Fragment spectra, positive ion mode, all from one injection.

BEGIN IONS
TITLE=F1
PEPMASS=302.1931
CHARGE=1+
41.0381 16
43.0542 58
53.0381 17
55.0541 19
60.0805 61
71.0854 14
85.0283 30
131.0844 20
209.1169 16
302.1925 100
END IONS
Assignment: Fragments are those of a acylcarnitine. Mass fits CAR 8:1;O, C15H27NO5, as [M+H]+. Observed at 450 s. CE 20.
Peak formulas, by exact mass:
  m/z 41.0381 C3H5+
  m/z 43.0542 C3H7+
  m/z 53.0381 C4H5+
  m/z 55.0541 C4H7+
  m/z 60.0805 C3H10N+
  m/z 71.0854 C5H11+
  m/z 85.0283 C4H5O2+
  m/z 131.0844 C10H11+
  m/z 302.1925 C15H28NO5+ precursor

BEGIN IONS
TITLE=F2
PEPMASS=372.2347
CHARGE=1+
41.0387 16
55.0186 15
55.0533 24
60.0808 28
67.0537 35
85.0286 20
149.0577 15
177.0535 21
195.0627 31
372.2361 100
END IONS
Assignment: CAR 12:2;O2, C19H33NO6, [M+H]+; acylcarnitine by its class-specific fragments. Observed at 450 s. CE 20.
Peak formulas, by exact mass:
  m/z 41.0387 C3H5+
  m/z 55.0533 C4H7+
  m/z 60.0808 C3H10N+
  m/z 67.0537 C5H7+
  m/z 85.0286 C4H5O2+
  m/z 149.0577 C9H9O2+
  m/z 177.0535 C10H9O3+
  m/z 372.2361 C19H34NO6+ precursor

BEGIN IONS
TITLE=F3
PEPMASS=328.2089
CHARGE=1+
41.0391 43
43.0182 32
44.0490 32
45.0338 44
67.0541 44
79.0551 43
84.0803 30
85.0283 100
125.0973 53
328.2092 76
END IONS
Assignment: Lipid: CAR 10:2;O (C17H29NO5, [M+H]+). Observed at 450 s. CE 20.
Peak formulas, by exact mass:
  m/z 41.0391 C3H5+
  m/z 43.0182 C2H3O+
  m/z 44.0490 C2H6N+
  m/z 45.0338 C2H5O+
  m/z 67.0541 C5H7+
  m/z 84.0803 C5H10N+
  m/z 85.0283 C4H5O2+
  m/z 328.2092 C17H30NO5+ precursor

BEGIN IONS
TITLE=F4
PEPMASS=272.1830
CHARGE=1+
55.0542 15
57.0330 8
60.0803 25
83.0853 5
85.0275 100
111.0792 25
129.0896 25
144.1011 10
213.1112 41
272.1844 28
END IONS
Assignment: CAR 7:1, C14H25NO4, [M+H]+; acylcarnitine by its class-specific fragments. The chain is known only by its carbons and double bonds. Observed at 450 s. CE 20.
Peak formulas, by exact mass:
  m/z 55.0542 C4H7+
  m/z 57.0330 C3H5O+
  m/z 60.0803 C3H10N+
  m/z 83.0853 C6H11+
  m/z 85.0275 C4H5O2+
  m/z 111.0792 C7H11O+
  m/z 129.0896 C7H13O2+
  m/z 144.1011 C7H14NO2+
  m/z 213.1112 C11H17O4+ loss of C3H9N
  m/z 272.1844 C14H26NO4+ precursor

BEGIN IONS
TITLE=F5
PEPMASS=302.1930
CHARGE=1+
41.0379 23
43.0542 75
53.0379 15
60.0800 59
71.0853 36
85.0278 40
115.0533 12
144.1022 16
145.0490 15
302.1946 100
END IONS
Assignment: Lipid: CAR 8:1;O (C15H27NO5, [M+H]+). Observed at 450 s. CE 20.
Peak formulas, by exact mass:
  m/z 41.0379 C3H5+
  m/z 43.0542 C3H7+
  m/z 53.0379 C4H5+
  m/z 60.0800 C3H10N+
  m/z 71.0853 C5H11+
  m/z 85.0278 C4H5O2+
  m/z 115.0533 C9H7+
  m/z 145.0490 C6H9O4+
  m/z 302.1946 C15H28NO5+ precursor

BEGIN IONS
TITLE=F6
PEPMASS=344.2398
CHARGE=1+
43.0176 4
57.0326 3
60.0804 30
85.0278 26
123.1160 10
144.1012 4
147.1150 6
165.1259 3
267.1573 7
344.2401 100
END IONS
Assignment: acylcarnitine; CAR 11:1;O; C18H33NO5; [M+H]+. Observed at 451 s. CE 20.
Peak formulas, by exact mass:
  m/z 43.0176 C2H3O+
  m/z 57.0326 C3H5O+
  m/z 60.0804 C3H10N+
  m/z 85.0278 C4H5O2+
  m/z 123.1160 C9H15+
  m/z 144.1012 C7H14NO2+
  m/z 147.1150 C11H15+
  m/z 165.1259 C11H17O+
  m/z 267.1573 C15H23O4+ loss of C3H11NO
  m/z 344.2401 C18H34NO5+ precursor

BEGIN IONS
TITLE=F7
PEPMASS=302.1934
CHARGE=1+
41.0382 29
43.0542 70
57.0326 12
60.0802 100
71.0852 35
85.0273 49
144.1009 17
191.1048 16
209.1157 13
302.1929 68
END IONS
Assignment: Fragments are those of a acylcarnitine. Mass fits CAR 8:1;O, C15H27NO5, as [M+H]+. Observed at 451 s. CE 20.
Peak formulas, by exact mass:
  m/z 41.0382 C3H5+
  m/z 43.0542 C3H7+
  m/z 57.0326 C3H5O+
  m/z 60.0802 C3H10N+
  m/z 71.0852 C5H11+
  m/z 85.0273 C4H5O2+
  m/z 144.1009 C7H14NO2+
  m/z 191.1048 C12H15O2+
  m/z 209.1157 C12H17O3+ loss of C3H11NO2
  m/z 302.1929 C15H28NO5+ precursor

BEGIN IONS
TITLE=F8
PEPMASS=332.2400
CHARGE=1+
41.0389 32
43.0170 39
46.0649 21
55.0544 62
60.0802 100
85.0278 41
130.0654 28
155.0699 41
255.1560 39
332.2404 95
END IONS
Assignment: Level 3: CAR 10:0;O | C17H33NO5 | [M+H]+. Observed at 451 s. CE 20.
Peak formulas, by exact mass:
  m/z 41.0389 C3H5+
  m/z 43.0170 C2H3O+
  m/z 46.0649 C2H8N+
  m/z 55.0544 C4H7+
  m/z 60.0802 C3H10N+
  m/z 85.0278 C4H5O2+
  m/z 155.0699 C8H11O3+
  m/z 332.2404 C17H34NO5+ precursor

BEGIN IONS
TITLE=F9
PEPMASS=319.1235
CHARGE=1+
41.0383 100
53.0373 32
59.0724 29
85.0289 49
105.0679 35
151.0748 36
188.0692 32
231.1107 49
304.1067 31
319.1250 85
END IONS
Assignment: C14H20N2NaO5+; most likely C14H20N2O5 as [M+Na]+. No structure assigned. Likely class: Carboxylic acids and derivatives. This ion alone may not settle the call. Observed at 451 s. CE 20.
Peak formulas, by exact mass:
  m/z 41.0383 C3H5+
  m/z 53.0373 C4H5+
  m/z 151.0748 C9H11O2+
  m/z 188.0692 C11H10NO2+
  m/z 231.1107 C13H15N2O2+ loss of CH5NaO3
  m/z 319.1250 C14H20N2NaO5+ precursor

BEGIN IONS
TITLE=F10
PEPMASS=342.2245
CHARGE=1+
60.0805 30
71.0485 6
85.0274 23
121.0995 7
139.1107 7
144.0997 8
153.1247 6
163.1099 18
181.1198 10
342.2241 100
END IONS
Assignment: CAR 11:2;O, C18H31NO5, [M+H]+; acylcarnitine by its class-specific fragments. The places of the oxygens and of any double bond are not determined. Observed at 452 s. CE 20.
Peak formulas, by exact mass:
  m/z 60.0805 C3H10N+
  m/z 71.0485 C4H7O+
  m/z 85.0274 C4H5O2+
  m/z 121.0995 C9H13+
  m/z 139.1107 C9H15O+
  m/z 163.1099 C11H15O+
  m/z 342.2241 C18H32NO5+ precursor

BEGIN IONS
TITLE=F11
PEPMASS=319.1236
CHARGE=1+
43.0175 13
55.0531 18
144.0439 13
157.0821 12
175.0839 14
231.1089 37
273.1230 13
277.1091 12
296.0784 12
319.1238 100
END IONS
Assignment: C14H20N2NaO5+; most likely C14H20N2O5 as [M+Na]+. No structure assigned. Likely class: Carboxylic acids and derivatives. This ion alone may not settle the call. Observed at 452 s. CE 20.
Peak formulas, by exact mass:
  m/z 43.0175 C2H3O+
  m/z 55.0531 C4H7+
  m/z 144.0439 C9H6NO+
  m/z 157.0821 C6H14NaO3+
  m/z 175.0839 C8H12N2NaO+
  m/z 231.1089 C11H16N2NaO2+ loss of C3H4O3
  m/z 319.1238 C14H20N2NaO5+ precursor

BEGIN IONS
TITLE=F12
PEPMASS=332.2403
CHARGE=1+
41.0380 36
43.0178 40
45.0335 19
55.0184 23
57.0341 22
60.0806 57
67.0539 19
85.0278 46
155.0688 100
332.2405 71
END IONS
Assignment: Level 3: CAR 10:0;O | C17H33NO5 | [M+H]+. Observed at 452 s. CE 20.
Peak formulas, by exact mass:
  m/z 41.0380 C3H5+
  m/z 43.0178 C2H3O+
  m/z 45.0335 C2H5O+
  m/z 55.0184 C3H3O+
  m/z 60.0806 C3H10N+
  m/z 67.0539 C5H7+
  m/z 85.0278 C4H5O2+
  m/z 155.0688 C8H11O3+
  m/z 332.2405 C17H34NO5+ precursor

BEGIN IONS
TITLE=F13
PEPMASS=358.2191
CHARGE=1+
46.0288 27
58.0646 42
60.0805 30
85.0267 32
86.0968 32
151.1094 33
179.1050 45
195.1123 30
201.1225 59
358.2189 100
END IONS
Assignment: acylcarnitine; CAR 11:2;O2; C18H31NO6; [M+H]+. Observed at 452 s. CE 20.
Peak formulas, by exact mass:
  m/z 46.0288 CH4NO+
  m/z 58.0646 C3H8N+
  m/z 60.0805 C3H10N+
  m/z 86.0968 C5H12N+
  m/z 179.1050 C11H15O2+
  m/z 358.2189 C18H32NO6+ precursor

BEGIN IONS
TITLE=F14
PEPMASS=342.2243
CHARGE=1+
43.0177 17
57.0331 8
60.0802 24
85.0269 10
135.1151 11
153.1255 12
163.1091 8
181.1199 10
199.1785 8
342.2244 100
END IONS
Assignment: Fragments are those of a acylcarnitine. Mass fits CAR 11:2;O, C18H31NO5, as [M+H]+. Observed at 452 s. CE 20.
Peak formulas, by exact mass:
  m/z 43.0177 C2H3O+
  m/z 57.0331 C3H5O+
  m/z 60.0802 C3H10N+
  m/z 85.0269 C4H5O2+
  m/z 135.1151 C10H15+
  m/z 153.1255 C10H17O+
  m/z 342.2244 C18H32NO5+ precursor

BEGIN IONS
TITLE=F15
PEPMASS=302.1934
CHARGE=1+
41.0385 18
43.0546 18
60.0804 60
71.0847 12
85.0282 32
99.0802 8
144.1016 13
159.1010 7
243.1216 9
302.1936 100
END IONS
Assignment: Lipid: CAR 8:1;O (C15H27NO5, [M+H]+). Observed at 452 s. CE 20.
Peak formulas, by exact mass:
  m/z 41.0385 C3H5+
  m/z 43.0546 C3H7+
  m/z 60.0804 C3H10N+
  m/z 71.0847 C5H11+
  m/z 85.0282 C4H5O2+
  m/z 99.0802 C6H11O+
  m/z 144.1016 C7H14NO2+
  m/z 159.1010 C8H15O3+
  m/z 243.1216 C12H19O5+ loss of C3H9N
  m/z 302.1936 C15H28NO5+ precursor

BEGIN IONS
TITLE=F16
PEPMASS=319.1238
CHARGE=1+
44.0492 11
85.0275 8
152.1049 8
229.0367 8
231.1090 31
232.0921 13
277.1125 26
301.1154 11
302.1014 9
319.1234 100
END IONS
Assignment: C14H20N2NaO5+; most likely C14H20N2O5 as [M+Na]+. No structure assigned. Likely class: Carboxylic acids and derivatives. This ion alone may not settle the call. Observed at 452 s. CE 20.
Peak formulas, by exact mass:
  m/z 44.0492 C2H6N+
  m/z 85.0275 C4H5O2+
  m/z 152.1049 C9H14NO+
  m/z 231.1090 C11H16N2NaO2+ loss of C3H4O3
  m/z 232.0921 C11H15NNaO3+ loss of C3H5NO2
  m/z 319.1234 C14H20N2NaO5+ precursor

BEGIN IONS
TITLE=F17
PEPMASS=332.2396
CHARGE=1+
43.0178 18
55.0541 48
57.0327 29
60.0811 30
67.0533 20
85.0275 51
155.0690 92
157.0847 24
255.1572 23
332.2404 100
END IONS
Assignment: acylcarnitine; CAR 10:0;O; C17H33NO5; [M+H]+. Observed at 453 s. CE 20.
Peak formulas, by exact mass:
  m/z 43.0178 C2H3O+
  m/z 55.0541 C4H7+
  m/z 57.0327 C3H5O+
  m/z 60.0811 C3H10N+
  m/z 67.0533 C5H7+
  m/z 85.0275 C4H5O2+
  m/z 155.0690 C8H11O3+
  m/z 157.0847 C8H13O3+
  m/z 255.1572 C14H23O4+ loss of C3H11NO
  m/z 332.2404 C17H34NO5+ precursor

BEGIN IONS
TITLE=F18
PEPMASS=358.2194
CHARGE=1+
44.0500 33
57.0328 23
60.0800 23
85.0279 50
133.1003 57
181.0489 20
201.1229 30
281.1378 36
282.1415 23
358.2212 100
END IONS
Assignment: [M+H]+ of CAR 11:2;O2, C18H31NO6 (rule-based lipid annotation). Observed at 453 s. CE 20.
Peak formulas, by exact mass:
  m/z 44.0500 C2H6N+
  m/z 57.0328 C3H5O+
  m/z 60.0800 C3H10N+
  m/z 85.0279 C4H5O2+
  m/z 133.1003 C10H13+
  m/z 181.0489 C9H9O4+
  m/z 358.2212 C18H32NO6+ precursor

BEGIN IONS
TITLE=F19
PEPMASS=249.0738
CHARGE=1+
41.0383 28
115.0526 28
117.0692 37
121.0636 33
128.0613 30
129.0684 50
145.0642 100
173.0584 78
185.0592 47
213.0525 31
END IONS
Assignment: C13H13O5+; most likely C13H12O5 as [M+H]+. No structure assigned. Observed at 453 s. CE 20.
Peak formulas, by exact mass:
  m/z 41.0383 C3H5+
  m/z 115.0526 C9H7+
  m/z 117.0692 C9H9+
  m/z 121.0636 C8H9O+
  m/z 128.0613 C10H8+•
  m/z 129.0684 C10H9+
  m/z 145.0642 C10H9O+
  m/z 173.0584 C11H9O2+ loss of C2H4O3
  m/z 185.0592 C12H9O2+ loss of CH2O2 + H2O
  m/z 213.0525 C13H9O3+ loss of 2 H2O

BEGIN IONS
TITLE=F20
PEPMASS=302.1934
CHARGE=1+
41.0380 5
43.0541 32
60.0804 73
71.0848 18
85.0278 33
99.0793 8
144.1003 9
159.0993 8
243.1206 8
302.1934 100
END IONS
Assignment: Level 3: CAR 8:1;O | C15H27NO5 | [M+H]+. Observed at 454 s. CE 20.
Peak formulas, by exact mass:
  m/z 41.0380 C3H5+
  m/z 43.0541 C3H7+
  m/z 60.0804 C3H10N+
  m/z 71.0848 C5H11+
  m/z 85.0278 C4H5O2+
  m/z 99.0793 C6H11O+
  m/z 144.1003 C7H14NO2+
  m/z 243.1206 C12H19O5+ loss of C3H9N
  m/z 302.1934 C15H28NO5+ precursor

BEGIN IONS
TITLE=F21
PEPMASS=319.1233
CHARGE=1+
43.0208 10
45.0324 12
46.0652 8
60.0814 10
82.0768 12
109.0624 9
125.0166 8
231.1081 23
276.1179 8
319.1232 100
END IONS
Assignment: C14H20N2NaO5+; most likely C14H20N2O5 as [M+Na]+. No structure assigned. Likely class: Carboxylic acids and derivatives. This ion alone may not settle the call. Observed at 454 s. CE 20.
Peak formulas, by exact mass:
  m/z 45.0324 C2H5O+
  m/z 46.0652 C2H8N+
  m/z 109.0624 C5H10NaO+
  m/z 231.1081 C11H16N2NaO2+ loss of C3H4O3
  m/z 276.1179 C13H19NNaO4+ loss of HNCO
  m/z 319.1232 C14H20N2NaO5+ precursor

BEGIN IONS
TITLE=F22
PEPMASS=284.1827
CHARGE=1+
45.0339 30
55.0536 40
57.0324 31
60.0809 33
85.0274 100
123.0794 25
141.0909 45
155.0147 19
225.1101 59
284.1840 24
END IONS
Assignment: Fragments are those of a acylcarnitine. Mass fits CAR 8:2, C15H25NO4, as [M+H]+. Observed at 455 s. CE 20.
Peak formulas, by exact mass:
  m/z 45.0339 C2H5O+
  m/z 55.0536 C4H7+
  m/z 57.0324 C3H5O+
  m/z 60.0809 C3H10N+
  m/z 85.0274 C4H5O2+
  m/z 123.0794 C8H11O+
  m/z 141.0909 C8H13O2+
  m/z 225.1101 C12H17O4+ loss of C3H9N
  m/z 284.1840 C15H26NO4+ precursor

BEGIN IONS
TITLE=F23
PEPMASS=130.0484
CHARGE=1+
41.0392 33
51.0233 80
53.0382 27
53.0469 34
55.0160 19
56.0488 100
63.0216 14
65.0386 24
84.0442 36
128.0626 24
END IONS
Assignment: C5H8NO3+; most likely C5H7NO3 as [M+H]+. No structure assigned. Observed at 455 s. CE 20.
Peak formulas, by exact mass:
  m/z 41.0392 C3H5+ loss of C2H3NO3
  m/z 51.0233 C4H3+ loss of CH5NO3
  m/z 53.0382 C4H5+ loss of CH3NO3
  m/z 56.0488 C3H6N+ loss of C2H2O3
  m/z 84.0442 C4H6NO+ loss of CH2O2
Possible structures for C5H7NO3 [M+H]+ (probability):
  Pyroglutamic acid, O=C1CCC(C(=O)O)N1: 12%
  4-hydroxy-2,3-dihydro-1H-pyrrole-2-carboxylic acid, O=C(O)C1CC(O)=CN1: 11%
  3,6-dihydro-2H-oxazine-6-carboxylic acid, O=C(O)C1C=CCNO1: 6%
  6-oxa-1-azabicyclo[3.1.0]hexane-2-carboxylic acid, O=C(O)C1CCC2ON21: 4%
  2-amino-3-oxopent-4-enoic acid, C=CC(=O)C(N)C(=O)O: 3%
  something else: 64%

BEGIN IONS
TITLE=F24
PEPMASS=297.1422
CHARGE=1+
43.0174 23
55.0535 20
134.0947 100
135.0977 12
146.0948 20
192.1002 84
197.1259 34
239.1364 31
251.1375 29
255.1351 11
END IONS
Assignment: C14H21N2O5+; most likely C14H20N2O5 as [M+H]+. No structure assigned. Likely class: Carboxylic acids and derivatives. Observed at 456 s. CE 20.
Peak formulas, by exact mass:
  m/z 43.0174 C2H3O+
  m/z 55.0535 C4H7+
  m/z 134.0947 C9H12N+
  m/z 146.0948 C10H12N+
  m/z 192.1002 C11H14NO2+
  m/z 239.1364 C12H19N2O3+ loss of C2H2O2
  m/z 251.1375 C13H19N2O3+ loss of CH2O2
Possible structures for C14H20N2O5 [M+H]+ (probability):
  CC(=O)NC(CCCCn1cccc1C(=O)CO)C(=O)O (in silico): 11%
  CC(=O)NC(CCCCn1c(C=O)ccc1CO)C(=O)O (in silico): 3%
  something else: 86%

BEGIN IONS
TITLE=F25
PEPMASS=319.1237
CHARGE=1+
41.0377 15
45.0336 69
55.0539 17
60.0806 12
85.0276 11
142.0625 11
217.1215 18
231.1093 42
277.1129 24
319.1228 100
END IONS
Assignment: C14H20N2NaO5+; most likely C14H20N2O5 as [M+Na]+. No structure assigned. Likely class: Carboxylic acids and derivatives. This ion alone may not settle the call. Observed at 456 s. CE 20.
Peak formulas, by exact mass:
  m/z 41.0377 C3H5+
  m/z 45.0336 C2H5O+
  m/z 55.0539 C4H7+
  m/z 60.0806 C3H10N+
  m/z 85.0276 C4H5O2+
  m/z 142.0625 C8H9NNa+
  m/z 231.1093 C11H16N2NaO2+ loss of C3H4O3
  m/z 277.1129 C12H18N2NaO4+ loss of C2H2O
  m/z 319.1228 C14H20N2NaO5+ precursor

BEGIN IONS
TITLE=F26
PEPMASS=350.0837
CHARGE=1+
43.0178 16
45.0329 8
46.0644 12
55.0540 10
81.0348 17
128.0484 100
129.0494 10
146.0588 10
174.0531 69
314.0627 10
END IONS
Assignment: C16H16NO8+; most likely C16H15NO8 as [M+H]+. No structure assigned. Observed at 457 s. CE 20.
Peak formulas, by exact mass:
  m/z 43.0178 C2H3O+
  m/z 45.0329 C2H5O+
  m/z 46.0644 C2H8N+
  m/z 55.0540 C4H7+
  m/z 128.0484 C9H6N+
  m/z 146.0588 C9H8NO+
  m/z 174.0531 C10H8NO2+
  m/z 314.0627 C16H12NO6+ loss of 2 H2O

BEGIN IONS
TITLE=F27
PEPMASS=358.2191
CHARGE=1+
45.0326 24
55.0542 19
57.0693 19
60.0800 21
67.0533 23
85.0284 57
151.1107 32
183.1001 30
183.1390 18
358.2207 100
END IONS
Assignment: CAR 11:2;O2, C18H31NO6, [M+H]+; acylcarnitine by its class-specific fragments. Observed at 458 s. CE 20.
Peak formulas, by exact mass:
  m/z 45.0326 C2H5O+
  m/z 55.0542 C4H7+
  m/z 57.0693 C4H9+
  m/z 60.0800 C3H10N+
  m/z 67.0533 C5H7+
  m/z 85.0284 C4H5O2+
  m/z 151.1107 C10H15O+
  m/z 183.1001 C10H15O3+
  m/z 358.2207 C18H32NO6+ precursor

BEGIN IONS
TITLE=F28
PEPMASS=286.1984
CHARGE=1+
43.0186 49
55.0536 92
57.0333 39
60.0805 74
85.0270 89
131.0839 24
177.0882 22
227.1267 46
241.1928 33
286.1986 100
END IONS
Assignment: Level 3: CAR 8:1 | C15H27NO4 | [M+H]+. Observed at 461 s. CE 20.
Peak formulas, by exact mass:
  m/z 55.0536 C4H7+
  m/z 57.0333 C3H5O+
  m/z 60.0805 C3H10N+
  m/z 85.0270 C4H5O2+
  m/z 131.0839 C10H11+
  m/z 227.1267 C12H19O4+ loss of C3H9N
  m/z 286.1986 C15H28NO4+ precursor

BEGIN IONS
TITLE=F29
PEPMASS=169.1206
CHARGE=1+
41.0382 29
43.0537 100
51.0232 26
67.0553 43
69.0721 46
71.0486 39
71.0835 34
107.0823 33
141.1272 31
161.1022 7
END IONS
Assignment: Ion formula C10H17O2+; adduct and structure open. Observed at 461 s. CE 20.
Peak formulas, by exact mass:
  m/z 41.0382 C3H5+
  m/z 43.0537 C3H7+
  m/z 51.0232 C4H3+
  m/z 71.0486 C4H7O+ loss of C6H10O
  m/z 141.1272 C9H17O+ loss of CO

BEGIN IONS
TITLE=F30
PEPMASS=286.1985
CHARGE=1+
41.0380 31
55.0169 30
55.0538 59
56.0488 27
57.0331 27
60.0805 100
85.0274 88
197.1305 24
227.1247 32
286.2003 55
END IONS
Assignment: Fragments are those of a acylcarnitine. Mass fits CAR 8:1, C15H27NO4, as [M+H]+. Observed at 461 s. CE 20.
Peak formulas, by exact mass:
  m/z 41.0380 C3H5+
  m/z 55.0169 C3H3O+
  m/z 55.0538 C4H7+
  m/z 56.0488 C3H6N+
  m/z 57.0331 C3H5O+
  m/z 60.0805 C3H10N+
  m/z 85.0274 C4H5O2+
  m/z 197.1305 C15H17+ loss of H11NO4
  m/z 286.2003 C15H28NO4+ precursor

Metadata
Species: Homo sapiens
Acquired on: Bruker TIMS tof MS
Preparation in this study: Urine centrifuged, passed through 10 kDa FASP membrane (filtrate and residue collected) or left untreated, water-diluted; reversed-phase C18 LC, Bruker timsTOF/QTOF, positive mode, auto-MS/MS.
Extract: FASP residue (concentrate)
Material: urine
Run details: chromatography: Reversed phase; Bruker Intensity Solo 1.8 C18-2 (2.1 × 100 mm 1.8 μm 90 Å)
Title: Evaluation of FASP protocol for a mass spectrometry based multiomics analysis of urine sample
